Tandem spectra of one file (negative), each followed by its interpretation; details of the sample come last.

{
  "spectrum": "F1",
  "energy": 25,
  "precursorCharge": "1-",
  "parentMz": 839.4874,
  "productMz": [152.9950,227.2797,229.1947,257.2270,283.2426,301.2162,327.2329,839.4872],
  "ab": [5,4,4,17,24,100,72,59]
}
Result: [M-H]- of PG 20:5_22:6, C48H73O10P (rule-based lipid annotation). Retention time: 5.1 min.
Peaks:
  152.9950 C3H6O5P-
  257.2270 C19H29-
  283.2426 C21H31-
  301.2162 C20H29O2-
  327.2329 C22H31O2-
  839.4872 precursor

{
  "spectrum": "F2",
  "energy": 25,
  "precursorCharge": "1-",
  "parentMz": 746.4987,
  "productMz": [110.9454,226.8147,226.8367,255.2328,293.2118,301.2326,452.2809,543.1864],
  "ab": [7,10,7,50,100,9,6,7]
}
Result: Lipid PE 34:2;O2 (C39H74NO10P, [M-H]-); chains and positions are not fixed. Confidence 0.97. Retention time: 5.9 min.
Peaks:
  255.2328 C16H31O2-
  293.2118 C18H29O3-

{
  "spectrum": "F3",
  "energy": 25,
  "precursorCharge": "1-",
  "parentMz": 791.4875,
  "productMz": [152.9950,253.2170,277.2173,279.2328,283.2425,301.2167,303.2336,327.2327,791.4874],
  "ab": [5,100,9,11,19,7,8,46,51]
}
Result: Lipid: PG 16:1_22:6 (C44H73O10P, [M-H]-). Retention time: 5.8 min.
Peaks:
  152.9950 C3H6O5P-
  253.2170 C16H29O2-
  277.2173 C18H29O2-
  279.2328 C18H31O2-
  283.2425 C21H31-
  301.2167 C20H29O2-
  303.2336 C20H31O2-
  327.2327 C22H31O2-
  791.4874 precursor

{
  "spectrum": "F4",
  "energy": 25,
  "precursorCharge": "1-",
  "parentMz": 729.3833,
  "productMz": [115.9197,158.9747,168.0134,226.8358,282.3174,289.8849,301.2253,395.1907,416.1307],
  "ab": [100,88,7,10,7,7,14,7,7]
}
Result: Not annotated. Retention time: 5.3 min.

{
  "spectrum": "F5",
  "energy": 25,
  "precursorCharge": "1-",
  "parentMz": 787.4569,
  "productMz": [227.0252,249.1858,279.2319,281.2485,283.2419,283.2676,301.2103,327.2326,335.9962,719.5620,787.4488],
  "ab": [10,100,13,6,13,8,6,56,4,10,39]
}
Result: Ion C44H68O10P-, likely [M-H]- of C44H69O10P; structure open. Confidence 0.91. Retention time: 4.3 min.
Peaks:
  249.1858 C16H25O2-
  279.2319 C18H31O2-
  281.2485 C18H33O2-
  327.2326 C22H31O2-
  787.4488 precursor

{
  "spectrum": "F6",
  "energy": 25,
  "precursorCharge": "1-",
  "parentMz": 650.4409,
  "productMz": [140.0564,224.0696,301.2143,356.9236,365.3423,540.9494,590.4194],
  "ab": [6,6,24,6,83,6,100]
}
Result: Lipid: LPC 24:1 (C32H64NO7P, [M+HCOO]-). Retention time: 5.5 min.
Peaks:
  140.0564 C3H10NO5-
  224.0696 C7H15NO5P-
  365.3423 C24H45O2-
  590.4194 C31H61NO7P-

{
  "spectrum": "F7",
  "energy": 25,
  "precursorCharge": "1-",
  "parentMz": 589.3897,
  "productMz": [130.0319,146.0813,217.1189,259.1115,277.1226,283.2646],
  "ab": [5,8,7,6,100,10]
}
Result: Composition C30H57N2O7S-; not identified further. Likely class: Fatty Acyls. Confidence 0.98. Retention time: 5.1 min.
Peaks:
  146.0813 C6H12NO3-
  217.1189 C9H17N2O4-
  259.1115 C11H19N2O3S-
  283.2646 C18H35O2-

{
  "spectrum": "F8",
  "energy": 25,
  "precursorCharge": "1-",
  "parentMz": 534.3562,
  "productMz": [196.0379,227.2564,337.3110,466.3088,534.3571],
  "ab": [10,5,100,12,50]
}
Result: [M-H]- of LPE 22:1, C27H54NO7P (rule-based lipid annotation). Retention time: 4.3 min.
Peaks:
  196.0379 C5H11NO5P-
  337.3110 C22H41O2-
  466.3088 C26H45NO4P-
  534.3571 precursor

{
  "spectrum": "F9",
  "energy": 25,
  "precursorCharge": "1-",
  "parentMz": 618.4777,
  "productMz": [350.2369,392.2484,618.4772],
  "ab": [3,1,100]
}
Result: Ion C34H68NO6S-, likely [M-H]- of C34H69NO6S; structure open. Confidence 0.99. Retention time: 6.5 min.
Peaks:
  350.2369 C17H36NO4S-
  392.2484 C19H38NO5S-
  618.4772 precursor
Structure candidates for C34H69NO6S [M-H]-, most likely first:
  Sulfobacin A, CC(C)CCCCCCCCCCCC(O)CC(=O)NC(CS(=O)(=O)O)C(O)CCCCCCCCCCCC(C)C: 39%
  none of these: 61%

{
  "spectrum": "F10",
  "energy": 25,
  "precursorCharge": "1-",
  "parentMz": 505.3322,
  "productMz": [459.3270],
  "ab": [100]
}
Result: Composition C33H45O4-; not identified further. Confidence 0.98. Retention time: 5.6 min.
Peaks:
  459.3270 C32H43O2-

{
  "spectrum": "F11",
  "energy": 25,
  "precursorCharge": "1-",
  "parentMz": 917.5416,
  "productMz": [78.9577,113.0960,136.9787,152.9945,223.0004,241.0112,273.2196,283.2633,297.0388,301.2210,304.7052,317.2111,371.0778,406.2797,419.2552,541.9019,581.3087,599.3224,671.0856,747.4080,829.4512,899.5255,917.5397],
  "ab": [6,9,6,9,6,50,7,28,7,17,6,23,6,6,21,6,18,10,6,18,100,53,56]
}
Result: Lipid PI 38:4;O2 (C47H83O15P, [M-H]-); chains and positions are not fixed. Confidence 0.92. Retention time: 5.8 min.
Peaks:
  223.0004 C6H8O7P-
  241.0112 C6H10O8P-
  283.2633 C18H35O2-
  297.0388 C9H14O9P-
  317.2111 C20H29O3-
  371.0778 C19H15O8-
  419.2552 C21H40O6P-
  581.3087 C27H50O11P-
  747.4080 C37H64O13P-
  829.4512 C42H70O14P-
  917.5397 precursor

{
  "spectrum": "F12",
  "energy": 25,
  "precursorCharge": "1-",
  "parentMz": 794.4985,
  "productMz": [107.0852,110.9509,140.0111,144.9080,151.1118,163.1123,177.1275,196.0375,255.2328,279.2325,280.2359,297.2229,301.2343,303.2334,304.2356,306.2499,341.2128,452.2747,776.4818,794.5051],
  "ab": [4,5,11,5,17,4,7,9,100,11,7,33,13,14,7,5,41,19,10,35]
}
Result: Lipid PE 38:6;O2 (C43H74NO10P, [M-H]-); chains and positions are not fixed. Confidence 0.93. Retention time: 6.0 min.
Peaks:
  140.0111 C2H7NO4P-
  151.1118 C10H15O-
  163.1123 C11H15O-
  177.1275 C12H17O-
  196.0375 C5H11NO5P-
  255.2328 C16H31O2-
  279.2325 C18H31O2-
  297.2229 C21H29O-
  303.2334 C20H31O2-
  341.2128 C22H29O3-
  794.5051 precursor

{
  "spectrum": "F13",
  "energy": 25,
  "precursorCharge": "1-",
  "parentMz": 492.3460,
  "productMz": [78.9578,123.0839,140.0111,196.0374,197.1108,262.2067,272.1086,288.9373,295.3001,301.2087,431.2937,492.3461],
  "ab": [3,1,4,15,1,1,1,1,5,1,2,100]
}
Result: Composition C25H51NO6P-; not identified further. Confidence 0.98. Retention time: 4.9 min.
Peaks:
  140.0111 C2H7NO4P-
  196.0374 C5H11NO5P-
  295.3001 C20H39O-
  431.2937 C23H44O5P-
  492.3461 precursor

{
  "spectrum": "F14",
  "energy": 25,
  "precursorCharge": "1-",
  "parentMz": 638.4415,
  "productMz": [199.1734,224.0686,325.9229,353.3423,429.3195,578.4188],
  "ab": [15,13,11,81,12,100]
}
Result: Fragments are those of a lysophosphatidylcholine. Mass fits LPC 23:0, C31H64NO7P, as [M+HCOO]-. Retention time: 6.3 min.
Peaks:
  224.0686 C7H15NO5P-
  353.3423 C23H45O2-
  578.4188 C30H61NO7P-

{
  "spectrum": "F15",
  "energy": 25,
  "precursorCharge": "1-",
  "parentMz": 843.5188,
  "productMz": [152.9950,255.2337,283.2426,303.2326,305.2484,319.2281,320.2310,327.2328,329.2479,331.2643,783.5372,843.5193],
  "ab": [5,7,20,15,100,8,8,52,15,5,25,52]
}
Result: Fragments are those of a phosphatidylglycerol (or its isomer BMP). Mass fits PG 20:3_22:6, C48H77O10P, as [M-H]-. Chain lengths come from the fragments; sn-positions and double-bond positions are open. Retention time: 6.3 min.
Peaks:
  152.9950 C3H6O5P-
  255.2337 C16H31O2-
  283.2426 C21H31-
  303.2326 C20H31O2-
  305.2484 C20H33O2-
  319.2281 C20H31O3-
  327.2328 C22H31O2-
  329.2479 C22H33O2-
  331.2643 C22H35O2-
  843.5193 precursor

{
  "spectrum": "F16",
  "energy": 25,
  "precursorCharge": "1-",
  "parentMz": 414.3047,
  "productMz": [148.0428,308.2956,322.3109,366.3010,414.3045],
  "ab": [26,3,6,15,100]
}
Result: [M-H]- of C23H45NO3S: N-Stearoyl Methionine, CCCCCCCCCCCCCCCCCC(=O)NC(CCSC)C(=O)O, or an isomer much like it. Likely class: Carboxylic acids and derivatives. Confidence 0.90. Retention time: 4.1 min.
Peaks:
  148.0428 C5H10NO2S-
  308.2956 C20H38NO-
  322.3109 C21H40NO-
  366.3010 C22H40NO3-
  414.3045 precursor
Structure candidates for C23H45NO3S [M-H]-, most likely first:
  N-Stearoyl Methionine, CCCCCCCCCCCCCCCCCC(=O)NC(CCSC)C(=O)O: 90%
  none of these: 10%

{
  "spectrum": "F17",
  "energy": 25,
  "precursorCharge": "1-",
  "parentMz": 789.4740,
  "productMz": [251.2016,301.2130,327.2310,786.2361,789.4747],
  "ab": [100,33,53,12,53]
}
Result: Ion C44H70O10P-, likely [M-H]- of C44H71O10P; structure open. Confidence 0.98. Retention time: 4.8 min.
Peaks:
  251.2016 C16H27O2-
  327.2310 C15H36O5P-
  789.4747 precursor

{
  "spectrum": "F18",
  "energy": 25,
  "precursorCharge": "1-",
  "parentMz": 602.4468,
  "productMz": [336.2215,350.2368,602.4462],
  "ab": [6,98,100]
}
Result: Ion C33H64NO6S-, likely [M-H]- of C33H65NO6S; structure open. Likely class: Fatty Acyls. Confidence 0.93. Retention time: 5.9 min.
Peaks:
  336.2215 C16H34NO4S-
  350.2368 C17H36NO4S-
  602.4462 precursor

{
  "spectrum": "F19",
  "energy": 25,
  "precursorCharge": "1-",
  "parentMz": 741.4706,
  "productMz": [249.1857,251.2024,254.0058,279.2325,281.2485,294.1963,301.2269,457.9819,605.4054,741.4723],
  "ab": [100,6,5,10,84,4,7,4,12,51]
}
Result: Ion C40H70O10P-, likely [M-H]- of C40H71O10P; structure open. Likely class: Glycerophospholipids. Confidence 0.99. Retention time: 5.9 min.
Peaks:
  249.1857 C16H25O2-
  251.2024 C16H27O2-
  279.2325 C18H31O2-
  281.2485 C18H33O2-
  741.4723 precursor

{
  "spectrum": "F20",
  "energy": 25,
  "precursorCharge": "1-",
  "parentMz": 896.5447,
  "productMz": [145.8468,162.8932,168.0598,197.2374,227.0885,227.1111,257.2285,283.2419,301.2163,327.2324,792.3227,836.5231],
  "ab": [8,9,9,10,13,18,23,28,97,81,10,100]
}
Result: [M+HCOO]- of PC 20:5_22:6, C50H78NO8P (rule-based lipid annotation). Retention time: 6.5 min.
Peaks:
  301.2163 C20H29O2-
  327.2324 C22H31O2-
  836.5231 C49H75NO8P-

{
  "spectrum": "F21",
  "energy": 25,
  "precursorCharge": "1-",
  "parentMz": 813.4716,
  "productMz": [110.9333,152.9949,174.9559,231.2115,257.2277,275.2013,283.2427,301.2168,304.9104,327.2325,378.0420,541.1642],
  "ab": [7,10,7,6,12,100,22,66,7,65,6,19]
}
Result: phosphatidylglycerol (or its isomer BMP); PG 40:10; C46H71O10P; [M-H]-. Retention time: 4.4 min.
Peaks:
  152.9949 C3H6O5P-
  231.2115 C17H27-
  257.2277 C19H29-
  275.2013 C18H27O2-
  283.2427 C21H31-
  301.2168 C20H29O2-
  327.2325 C22H31O2-

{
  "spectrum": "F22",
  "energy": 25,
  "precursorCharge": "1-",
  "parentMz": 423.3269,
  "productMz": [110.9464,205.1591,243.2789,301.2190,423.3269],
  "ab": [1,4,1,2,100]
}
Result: Ion C29H43O2-, likely [M-H]- of C29H44O2; structure open. Confidence 0.98. Retention time: 4.9 min.
Peaks:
  205.1591 C14H21O-
  423.3269 precursor
Structure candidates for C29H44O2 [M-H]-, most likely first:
  CC(C)(C)c1cc(Cc2cc(C(C)(C)C)cc(C(C)(C)C)c2O)c(O)c(C(C)(C)C)c1: 11%
  Antioxidant 702, CC(C)(C)c1cc(Cc2cc(C(C)(C)C)c(O)c(C(C)(C)C)c2)cc(C(C)(C)C)c1O: 9%
  CC(C)(C)c1cc(O)c(Cc2c(O)cc(C(C)(C)C)cc2C(C)(C)C)c(C(C)(C)C)c1: 4%
  none of these: 76%

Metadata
MS platform: Thermo Q Exactive Plus Orbitrap
Method: negative mode, reversed phase C18
Run type: pooled QC
Sample: chromatography: Reversed phase; ACQUITY UPLC CSH C18 (100 x 2.1mm,1.7um); material: Liver
Title: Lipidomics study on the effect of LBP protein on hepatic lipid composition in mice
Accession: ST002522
